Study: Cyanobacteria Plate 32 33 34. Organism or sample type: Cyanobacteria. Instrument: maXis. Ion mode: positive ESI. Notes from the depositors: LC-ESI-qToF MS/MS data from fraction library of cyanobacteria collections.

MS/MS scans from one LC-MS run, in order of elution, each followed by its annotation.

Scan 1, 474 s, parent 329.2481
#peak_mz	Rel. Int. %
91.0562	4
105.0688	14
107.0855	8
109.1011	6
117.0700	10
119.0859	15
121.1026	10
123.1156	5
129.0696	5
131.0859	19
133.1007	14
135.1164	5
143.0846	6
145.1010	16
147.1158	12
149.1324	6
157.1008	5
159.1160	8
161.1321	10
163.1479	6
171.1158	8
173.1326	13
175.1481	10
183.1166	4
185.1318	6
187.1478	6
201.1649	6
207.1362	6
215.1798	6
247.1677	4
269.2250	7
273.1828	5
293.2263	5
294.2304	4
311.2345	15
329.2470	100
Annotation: Fragment formulas: 173.1326 C13H17+, 145.1010 C11H13+, 133.1007 C10H13+, 131.0859 C10H11+, 119.0859 C9H11+, 105.0688 C8H9+. Composition C22H33O2+; not identified further.

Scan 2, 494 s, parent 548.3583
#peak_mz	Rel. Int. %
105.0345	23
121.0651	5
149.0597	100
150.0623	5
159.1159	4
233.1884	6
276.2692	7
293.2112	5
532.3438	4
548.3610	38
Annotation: Assigned ions: 276.2692 C19H34N+, 149.0597 C9H9O2+, 105.0345 C7H5O+. Likely formula C31H46O7 ([M+NH4]+, ion C31H50NO7+). Likely class: Benzene and substituted derivatives.
Possible structures for C31H46O7 [M+NH4]+ (probability): CC(C)(C)CC(C)(C)c1ccc(OCCOCCOCCOCCOCCOC(=O)c2ccccc2)cc1 (in silico) (0.16); CCCCCCCCc1ccc(OCCOCCOCCOCCOCCOC(=O)c2ccccc2)cc1 (0.14); not listed (0.70)

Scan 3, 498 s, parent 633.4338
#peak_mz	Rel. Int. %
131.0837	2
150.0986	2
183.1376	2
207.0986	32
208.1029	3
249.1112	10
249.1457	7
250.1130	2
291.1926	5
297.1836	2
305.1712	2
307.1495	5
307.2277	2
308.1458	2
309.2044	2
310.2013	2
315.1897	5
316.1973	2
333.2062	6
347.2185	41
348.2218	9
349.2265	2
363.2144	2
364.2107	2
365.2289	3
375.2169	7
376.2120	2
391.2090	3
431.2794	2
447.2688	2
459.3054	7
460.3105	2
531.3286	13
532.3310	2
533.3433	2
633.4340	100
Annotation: Not annotated.

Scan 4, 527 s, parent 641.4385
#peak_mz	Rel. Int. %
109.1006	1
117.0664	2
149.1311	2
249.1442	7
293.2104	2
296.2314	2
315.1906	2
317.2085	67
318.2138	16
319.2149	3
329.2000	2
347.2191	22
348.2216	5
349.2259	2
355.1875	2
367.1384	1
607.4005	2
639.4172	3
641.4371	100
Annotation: Unknown.

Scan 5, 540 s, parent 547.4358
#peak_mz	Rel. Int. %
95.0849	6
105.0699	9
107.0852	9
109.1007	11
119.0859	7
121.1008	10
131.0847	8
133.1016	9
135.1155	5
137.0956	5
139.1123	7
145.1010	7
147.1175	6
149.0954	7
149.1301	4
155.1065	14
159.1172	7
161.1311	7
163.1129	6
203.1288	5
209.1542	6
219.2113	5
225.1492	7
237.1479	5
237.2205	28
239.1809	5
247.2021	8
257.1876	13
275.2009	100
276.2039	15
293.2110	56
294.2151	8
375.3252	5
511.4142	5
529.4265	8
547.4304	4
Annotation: Fragment formulas: 293.2110 C18H29O3+, 275.2009 C18H27O2+, 237.2205 C16H29O+. Composition C34H59O5+; not identified further.

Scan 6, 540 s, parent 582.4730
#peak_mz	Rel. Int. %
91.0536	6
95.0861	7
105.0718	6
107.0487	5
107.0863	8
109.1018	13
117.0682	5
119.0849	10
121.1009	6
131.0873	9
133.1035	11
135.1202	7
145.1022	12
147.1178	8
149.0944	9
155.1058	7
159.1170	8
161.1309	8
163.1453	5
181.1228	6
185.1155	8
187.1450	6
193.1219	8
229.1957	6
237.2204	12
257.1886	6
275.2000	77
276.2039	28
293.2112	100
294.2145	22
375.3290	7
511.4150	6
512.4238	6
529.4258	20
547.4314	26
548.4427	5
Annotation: Fragment formulas: 293.2112 C18H29O3+, 275.2000 C18H27O2+. Likely formula C34H60O6 ([M+NH4]+, ion C34H64NO6+).

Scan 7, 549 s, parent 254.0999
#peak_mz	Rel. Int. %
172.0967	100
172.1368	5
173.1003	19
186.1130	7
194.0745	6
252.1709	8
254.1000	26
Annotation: Main product ions: 186.1130 C9H16NO3+, 172.0967 C8H14NO3+. Likely formula C10H17NO5 ([M+Na]+, ion C10H17NNaO5+).
Possible structures for C10H17NO5 [M+Na]+ (probability): 2-[acetyl(2-acetyloxyethyl)amino]ethyl acetate, CC(=O)OCCN(CCOC(C)=O)C(C)=O (0.42); (2-acetamido-3-acetyloxybutyl) acetate, CC(=O)NC(COC(C)=O)C(C)OC(C)=O (0.04); CC(=O)OCC(COC(C)=O)N(C)C(C)=O (in silico) (0.03); not listed (0.51)

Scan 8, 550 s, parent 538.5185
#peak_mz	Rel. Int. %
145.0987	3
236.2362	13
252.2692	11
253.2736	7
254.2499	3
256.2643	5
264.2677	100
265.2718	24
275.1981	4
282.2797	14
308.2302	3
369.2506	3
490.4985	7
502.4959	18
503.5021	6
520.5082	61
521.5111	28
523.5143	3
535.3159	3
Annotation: Main product ions: 520.5082 C34H66NO2+, 264.2677 C18H34N+. Lipid: Cer 18:1;O2/16:0 (C34H67NO3, [M+H]+). Double-bond positions are not determined.

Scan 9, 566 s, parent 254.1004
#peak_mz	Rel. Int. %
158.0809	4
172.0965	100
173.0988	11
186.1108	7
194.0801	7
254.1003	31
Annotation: Fragments: 194.0801 C10H12NO3+, 172.0965 C8H14NO3+, 158.0809 C7H12NO3+. Likely formula C10H17NO5 ([M+Na]+, ion C10H17NNaO5+). Likely class: Carboxylic acids and derivatives.
Possible structures for C10H17NO5 [M+Na]+ (probability): 2-[acetyl(2-acetyloxyethyl)amino]ethyl acetate, CC(=O)OCCN(CCOC(C)=O)C(C)=O (0.42); (2-acetamido-3-acetyloxybutyl) acetate, CC(=O)NC(COC(C)=O)C(C)OC(C)=O (0.04); CC(=O)OCC(COC(C)=O)N(C)C(C)=O (in silico) (0.03); not listed (0.51)

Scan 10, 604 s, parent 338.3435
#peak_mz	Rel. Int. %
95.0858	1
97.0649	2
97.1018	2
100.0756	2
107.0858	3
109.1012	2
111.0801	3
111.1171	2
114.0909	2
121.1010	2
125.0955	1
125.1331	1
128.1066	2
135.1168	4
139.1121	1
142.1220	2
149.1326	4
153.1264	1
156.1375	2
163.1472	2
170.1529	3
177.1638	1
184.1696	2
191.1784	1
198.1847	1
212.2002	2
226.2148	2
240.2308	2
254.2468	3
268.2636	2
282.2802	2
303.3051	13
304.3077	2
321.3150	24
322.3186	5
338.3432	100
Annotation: Peaks explained: 321.3150 C22H41O+, 303.3051 C22H39+, 149.1326 C11H17+, 135.1168 C10H15+. Composition C22H44NO+; not identified further.

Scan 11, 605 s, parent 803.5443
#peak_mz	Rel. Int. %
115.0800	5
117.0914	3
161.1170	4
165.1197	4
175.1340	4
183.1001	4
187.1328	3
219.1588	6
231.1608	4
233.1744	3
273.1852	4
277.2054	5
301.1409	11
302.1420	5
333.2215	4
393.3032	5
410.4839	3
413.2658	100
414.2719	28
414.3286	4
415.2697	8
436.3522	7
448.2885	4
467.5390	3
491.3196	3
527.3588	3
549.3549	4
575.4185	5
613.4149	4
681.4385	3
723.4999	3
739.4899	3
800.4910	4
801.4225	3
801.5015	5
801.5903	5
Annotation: Fragments: 333.2215 C24H29O+, 301.1409 C16H22NaO4+, 273.1852 C18H25O2+, 219.1588 C11H23O4+, 161.1170 C8H17O3+. Composition C48H76NaO8+; not identified further.

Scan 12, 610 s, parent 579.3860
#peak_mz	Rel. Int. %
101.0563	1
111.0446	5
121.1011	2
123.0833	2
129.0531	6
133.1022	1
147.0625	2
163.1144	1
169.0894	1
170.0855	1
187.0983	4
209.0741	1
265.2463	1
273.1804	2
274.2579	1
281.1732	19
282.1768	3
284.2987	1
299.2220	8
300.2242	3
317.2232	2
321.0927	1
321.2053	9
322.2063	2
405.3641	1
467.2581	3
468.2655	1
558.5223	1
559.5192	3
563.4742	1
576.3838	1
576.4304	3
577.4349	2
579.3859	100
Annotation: Assigned ions: 467.2581 C23H40NaO8+, 299.2220 C17H31O4+, 129.0531 C4H10NaO3+, 111.0446 C6H7O2+. Likely formula C31H56O8 ([M+Na]+, ion C31H56NaO8+).

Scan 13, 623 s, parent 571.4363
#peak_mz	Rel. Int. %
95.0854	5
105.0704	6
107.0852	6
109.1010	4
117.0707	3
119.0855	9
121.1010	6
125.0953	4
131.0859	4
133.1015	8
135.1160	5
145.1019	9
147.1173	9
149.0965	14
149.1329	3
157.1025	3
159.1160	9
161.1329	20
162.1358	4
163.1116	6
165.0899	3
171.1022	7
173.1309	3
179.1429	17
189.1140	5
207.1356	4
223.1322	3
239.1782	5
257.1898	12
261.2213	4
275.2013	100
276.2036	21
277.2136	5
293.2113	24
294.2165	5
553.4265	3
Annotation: Fragments: 293.2113 C18H29O3+, 275.2013 C18H27O2+, 257.1898 C18H25O+, 179.1429 C12H19O+, 161.1329 C12H17+, 149.0965 C10H13O+. Best ion formula, uncertain: C36H59O5+.

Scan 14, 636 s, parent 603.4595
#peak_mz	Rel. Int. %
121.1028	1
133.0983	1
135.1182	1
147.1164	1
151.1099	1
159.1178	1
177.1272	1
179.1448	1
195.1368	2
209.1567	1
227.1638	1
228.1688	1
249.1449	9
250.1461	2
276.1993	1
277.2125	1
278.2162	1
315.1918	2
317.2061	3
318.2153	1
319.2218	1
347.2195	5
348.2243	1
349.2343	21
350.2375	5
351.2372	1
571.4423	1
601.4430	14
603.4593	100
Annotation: Fragments: 349.2343 C19H34NaO4+, 249.1449 C13H22NaO3+. Likely formula C35H64O6 ([M+Na]+, ion C35H64NaO6+).
Possible structures for C35H64O6 [M+Na]+ (probability): CCCCCCCCCCCCCCCC(=O)OC(C=CC(O)C(=O)CCCCCCCC(=O)OC)CCCCC (in silico) (0.07); CCCCCCCCCCCCC1OC(C(O)CCCCCCCCCCC(O)CC2=CC(C)OC2=O)CCC1O (0.05); not listed (0.88)

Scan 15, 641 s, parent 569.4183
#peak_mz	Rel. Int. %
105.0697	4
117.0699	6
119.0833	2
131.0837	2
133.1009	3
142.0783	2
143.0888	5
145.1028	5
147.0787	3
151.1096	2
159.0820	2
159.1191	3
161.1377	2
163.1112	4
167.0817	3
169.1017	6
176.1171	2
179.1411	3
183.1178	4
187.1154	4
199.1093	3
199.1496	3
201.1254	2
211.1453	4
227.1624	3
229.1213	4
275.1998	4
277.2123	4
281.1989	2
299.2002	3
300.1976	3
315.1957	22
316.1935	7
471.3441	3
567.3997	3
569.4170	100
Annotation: Composition C34H58NaO5+; not identified further. This ion alone may not settle the call.

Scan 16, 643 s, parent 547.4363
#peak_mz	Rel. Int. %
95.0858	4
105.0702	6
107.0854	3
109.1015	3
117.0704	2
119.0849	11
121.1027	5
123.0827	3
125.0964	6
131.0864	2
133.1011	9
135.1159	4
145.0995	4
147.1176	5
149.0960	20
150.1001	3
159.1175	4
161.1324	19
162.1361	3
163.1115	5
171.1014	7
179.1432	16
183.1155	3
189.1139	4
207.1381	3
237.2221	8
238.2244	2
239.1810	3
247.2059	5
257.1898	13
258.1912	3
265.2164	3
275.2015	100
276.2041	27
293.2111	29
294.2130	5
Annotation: Fragments: 293.2111 C18H29O3+, 275.2015 C18H27O2+. Composition C34H59O5+; not identified further.

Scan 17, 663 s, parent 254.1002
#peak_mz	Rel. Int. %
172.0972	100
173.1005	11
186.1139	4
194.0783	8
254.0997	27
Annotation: Fragment formulas: 194.0783 C8H13NNaO3+, 172.0972 C8H14NO3+. Likely formula C10H17NO5 ([M+Na]+, ion C10H17NNaO5+). Likely class: Carboxylic acids and derivatives.
Possible structures for C10H17NO5 [M+Na]+ (probability): 2-[acetyl(2-acetyloxyethyl)amino]ethyl acetate, CC(=O)OCCN(CCOC(C)=O)C(C)=O (0.42); (2-acetamido-3-acetyloxybutyl) acetate, CC(=O)NC(COC(C)=O)C(C)OC(C)=O (0.04); CC(=O)OCC(COC(C)=O)N(C)C(C)=O (in silico) (0.03); not listed (0.51)

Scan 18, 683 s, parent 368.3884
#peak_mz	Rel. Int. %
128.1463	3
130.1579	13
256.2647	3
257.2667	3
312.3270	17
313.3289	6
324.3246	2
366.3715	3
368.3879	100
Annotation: Peaks explained: 324.3246 C21H42NO+, 312.3270 C20H42NO+, 256.2647 C16H34NO+, 130.1579 C8H20N+. Likely formula C24H49NO ([M+H]+, ion C24H50NO+). Likely class: Fatty Acyls.
Possible structures for C24H49NO [M+H]+ (probability): N,N-dibutylhexadecanamide, CCCCCCCCCCCCCCCC(=O)N(CCCC)CCCC (0.29); CCCCCCCCCCCCCCCC(=O)N(CC(C)C)CC(C)C (in silico) (0.10); not listed (0.61)
